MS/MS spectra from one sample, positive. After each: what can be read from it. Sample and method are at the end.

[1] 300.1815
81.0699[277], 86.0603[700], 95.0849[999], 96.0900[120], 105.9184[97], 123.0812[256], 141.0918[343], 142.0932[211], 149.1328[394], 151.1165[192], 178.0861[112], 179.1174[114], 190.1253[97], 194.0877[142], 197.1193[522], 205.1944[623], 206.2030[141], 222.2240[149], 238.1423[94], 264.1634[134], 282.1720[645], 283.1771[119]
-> Composition C15H26NO5+; not identified further. (p = 0.94). RT = 96 s.
Peak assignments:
  81.0699 C6H9+
  86.0603 C4H8NO+
  95.0849 C7H11+
  123.0812 C8H11O+
  141.0918 C8H13O2+
  149.1328 C11H17+
  238.1423 C13H20NO3+ (C2H6O2 lost)
  282.1720 C15H24NO4+ (H2O lost)

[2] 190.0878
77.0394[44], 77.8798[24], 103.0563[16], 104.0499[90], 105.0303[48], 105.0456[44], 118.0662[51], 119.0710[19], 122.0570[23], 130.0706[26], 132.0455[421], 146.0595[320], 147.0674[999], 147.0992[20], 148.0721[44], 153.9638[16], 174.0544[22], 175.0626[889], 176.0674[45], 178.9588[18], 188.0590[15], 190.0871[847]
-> Likely formula C11H11NO2 ([M+H]+, ion C11H12NO2+). (p = 0.93). RT = 111 s.
Peak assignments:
  77.0394 C6H5+
  104.0499 C7H6N+ (C4H6O2 lost)
  118.0662 C8H8N+ (C3H4O2 lost)
  132.0455 C8H6NO+ (C3H6O lost)
  146.0595 C9H8NO+ (C2H4O lost)
  190.0871 precursor

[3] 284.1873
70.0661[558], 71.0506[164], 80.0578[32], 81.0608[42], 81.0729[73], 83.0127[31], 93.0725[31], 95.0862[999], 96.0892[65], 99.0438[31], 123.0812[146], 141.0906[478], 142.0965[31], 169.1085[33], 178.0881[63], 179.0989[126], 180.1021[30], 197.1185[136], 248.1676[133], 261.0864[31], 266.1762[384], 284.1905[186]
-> Composition C15H26NO4+; not identified further. (p = 0.98). RT = 105 s.
Peak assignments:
  70.0661 C4H8N+
  71.0506 C4H7O+
  95.0862 C7H11+
  123.0812 C8H11O+
  141.0906 C8H13O2+
  197.1185 C11H17O3+ (C4H9NO lost)
  266.1762 C15H24NO3+ (H2O lost)

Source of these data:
Mass spectrometer: Maxis II HD Bruker q-TOF
Run type: standard
Data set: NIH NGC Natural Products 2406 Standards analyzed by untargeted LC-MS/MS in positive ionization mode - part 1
